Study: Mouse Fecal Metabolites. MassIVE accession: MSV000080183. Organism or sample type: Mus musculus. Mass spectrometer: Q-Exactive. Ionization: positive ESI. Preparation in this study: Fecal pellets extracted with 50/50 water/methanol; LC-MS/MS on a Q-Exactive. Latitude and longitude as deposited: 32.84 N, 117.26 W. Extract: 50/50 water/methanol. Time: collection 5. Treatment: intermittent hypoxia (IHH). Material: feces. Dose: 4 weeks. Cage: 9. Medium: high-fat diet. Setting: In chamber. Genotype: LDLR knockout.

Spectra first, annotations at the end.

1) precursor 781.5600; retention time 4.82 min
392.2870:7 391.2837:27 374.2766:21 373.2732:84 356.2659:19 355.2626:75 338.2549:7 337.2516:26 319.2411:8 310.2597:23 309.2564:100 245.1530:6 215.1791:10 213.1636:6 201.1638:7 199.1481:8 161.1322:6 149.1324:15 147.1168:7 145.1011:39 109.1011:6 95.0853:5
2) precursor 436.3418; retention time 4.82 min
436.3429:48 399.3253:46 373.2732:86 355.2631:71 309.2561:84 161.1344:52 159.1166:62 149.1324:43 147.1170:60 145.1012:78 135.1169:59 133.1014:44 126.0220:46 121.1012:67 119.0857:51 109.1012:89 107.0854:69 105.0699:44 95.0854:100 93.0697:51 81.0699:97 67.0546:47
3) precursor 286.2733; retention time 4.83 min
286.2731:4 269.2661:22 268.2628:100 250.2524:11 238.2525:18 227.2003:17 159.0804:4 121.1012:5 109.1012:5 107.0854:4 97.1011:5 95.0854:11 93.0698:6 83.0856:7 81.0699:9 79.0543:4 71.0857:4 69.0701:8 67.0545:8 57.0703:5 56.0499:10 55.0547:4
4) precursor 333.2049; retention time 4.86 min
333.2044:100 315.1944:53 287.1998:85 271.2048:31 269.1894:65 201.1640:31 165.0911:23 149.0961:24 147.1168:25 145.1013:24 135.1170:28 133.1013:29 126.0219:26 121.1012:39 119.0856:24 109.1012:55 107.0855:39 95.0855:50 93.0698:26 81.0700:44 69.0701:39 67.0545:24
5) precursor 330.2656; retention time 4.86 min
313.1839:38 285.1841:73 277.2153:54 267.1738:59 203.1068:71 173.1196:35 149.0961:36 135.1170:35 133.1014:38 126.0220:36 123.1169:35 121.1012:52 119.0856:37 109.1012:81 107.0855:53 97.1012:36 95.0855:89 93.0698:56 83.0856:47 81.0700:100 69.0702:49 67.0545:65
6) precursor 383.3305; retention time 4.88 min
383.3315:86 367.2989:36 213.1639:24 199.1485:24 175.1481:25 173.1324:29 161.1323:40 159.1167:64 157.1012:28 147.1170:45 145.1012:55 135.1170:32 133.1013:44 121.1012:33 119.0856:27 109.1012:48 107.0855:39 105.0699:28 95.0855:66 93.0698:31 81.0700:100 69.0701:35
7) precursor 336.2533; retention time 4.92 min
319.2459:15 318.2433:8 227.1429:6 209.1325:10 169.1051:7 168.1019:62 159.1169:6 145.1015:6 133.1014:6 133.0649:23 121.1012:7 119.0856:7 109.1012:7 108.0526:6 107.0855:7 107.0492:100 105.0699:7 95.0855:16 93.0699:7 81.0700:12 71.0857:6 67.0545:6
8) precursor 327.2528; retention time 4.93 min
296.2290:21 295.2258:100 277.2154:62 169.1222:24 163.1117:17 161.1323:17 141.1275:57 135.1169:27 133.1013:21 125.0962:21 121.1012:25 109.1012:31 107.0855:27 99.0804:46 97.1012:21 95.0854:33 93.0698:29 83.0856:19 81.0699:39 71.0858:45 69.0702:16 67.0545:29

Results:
1 (781.5600): Composition C48H77O8+; not identified further.
Annotated peaks: 391.2837 C24H39O4+ | 373.2732 C24H37O3+ | 355.2626 C24H35O2+ | 337.2516 C24H33O+ | 319.2411 C24H31+ | 309.2564 C23H33+ | 245.1530 C16H21O2+ | 215.1791 C16H23+ | 213.1636 C16H21+ | 201.1638 C15H21+ | 199.1481 C15H19+ | 161.1322 C12H17+ | 149.1324 C11H17+ | 145.1011 C11H13+ | 109.1011 C8H13+ | 95.0853 C7H11+
2 (436.3418): Composition C26H46NO4+; not identified further.
Annotated peaks: 436.3429 C26H46NO4+ precursor | 373.2732 C24H37O3+ | 355.2631 C24H35O2+ | 309.2561 C23H33+ | 159.1166 C12H15+ | 149.1324 C11H17+ | 145.1012 C11H13+ | 135.1169 C10H15+ | 119.0857 C9H11+ | 109.1012 C8H13+ | 107.0854 C8H11+ | 105.0699 C8H9+ | 95.0854 C7H11+ | 93.0697 C7H9+ | 81.0699 C6H9+ | 67.0546 C5H7+
3 (286.2733): Likely formula C17H35NO2 ([M+H]+, ion C17H36NO2+).
Annotated peaks: 286.2731 C17H36NO2+ precursor | 268.2628 C17H34NO+ | 250.2524 C17H32N+ | 238.2525 C16H32N+ | 227.2003 C14H27O2+ | 109.1012 C8H13+ | 107.0854 C8H11+ | 97.1011 C7H13+ | 95.0854 C7H11+ | 93.0698 C7H9+ | 83.0856 C6H11+ | 81.0699 C6H9+ | 79.0543 C6H7+ | 69.0701 C5H9+ | 67.0545 C5H7+ | 57.0703 C4H9+ | 56.0499 C3H6N+
4 (333.2049): Composition C20H29O4+; not identified further.
Annotated peaks: 333.2044 C20H29O4+ precursor | 315.1944 C20H27O3+ | 287.1998 C19H27O2+ | 271.2048 C19H27O+ | 269.1894 C19H25O+ | 201.1640 C15H21+ | 165.0911 C10H13O2+ | 149.0961 C10H13O+ | 145.1013 C11H13+ | 135.1170 C10H15+ | 119.0856 C9H11+ | 109.1012 C8H13+ | 107.0855 C8H11+ | 95.0855 C7H11+ | 93.0698 C7H9+ | 81.0700 C6H9+ | 69.0701 C5H9+ | 67.0545 C5H7+
5 (330.2656): Composition C18H36NO4+; not identified further.
Annotated peaks: 277.2153 C18H29O2+ | 173.1196 C12H15N+• | 149.0961 C10H13O+ | 135.1170 C10H15+ | 123.1169 C9H15+ | 119.0856 C9H11+ | 109.1012 C8H13+ | 107.0855 C8H11+ | 97.1012 C7H13+ | 95.0855 C7H11+ | 93.0698 C7H9+ | 83.0856 C6H11+ | 81.0700 C6H9+ | 69.0702 C5H9+ | 67.0545 C5H7+
6 (383.3305): Precursor ion composition C27H43O+; no structure assigned.
Annotated peaks: 383.3315 C27H43O+ precursor | 367.2989 C26H39O+ | 213.1639 C16H21+ | 199.1485 C15H19+ | 175.1481 C13H19+ | 173.1324 C13H17+ | 161.1323 C12H17+ | 159.1167 C12H15+ | 157.1012 C12H13+ | 145.1012 C11H13+ | 135.1170 C10H15+ | 119.0856 C9H11+ | 109.1012 C8H13+ | 107.0855 C8H11+ | 105.0699 C8H9+ | 95.0855 C7H11+ | 93.0698 C7H9+ | 81.0700 C6H9+ | 69.0701 C5H9+
7 (336.2533): Likely formula C20H33NO3 ([M+H]+, ion C20H34NO3+).
Chance of each structure for C20H33NO3 [M+H]+: CCCCCCCCCCC(=O)NC(CO)Cc1ccc(O)cc1 (in silico), p=0.19 | none of these, p=0.81
Annotated peaks: 318.2433 C20H32NO2+ | 168.1019 C9H14NO2+ | 159.1169 C12H15+ | 145.1015 C11H13+ | 133.0649 C9H9O+ | 119.0856 C9H11+ | 109.1012 C8H13+ | 107.0855 C8H11+ | 107.0492 C7H7O+ | 105.0699 C8H9+ | 95.0855 C7H11+ | 93.0699 C7H9+ | 81.0700 C6H9+ | 71.0857 C5H11+ | 67.0545 C5H7+
8 (327.2528): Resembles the [M+H-H2O]+ spectrum of FA 18:1;O methyl ester (m/z 295.2632); the precursor differs by +O2. Ion formula C19H35O4+. The link is tentative.
Annotated peaks: 295.2258 C18H31O3+ | 277.2154 C18H29O2+ | 169.1222 C10H17O2+ | 161.1323 C12H17+ | 135.1169 C10H15+ | 125.0962 C8H13O+ | 109.1012 C8H13+ | 107.0855 C8H11+ | 97.1012 C7H13+ | 95.0854 C7H11+ | 93.0698 C7H9+ | 83.0856 C6H11+ | 81.0699 C6H9+ | 71.0858 C5H11+ | 69.0702 C5H9+ | 67.0545 C5H7+
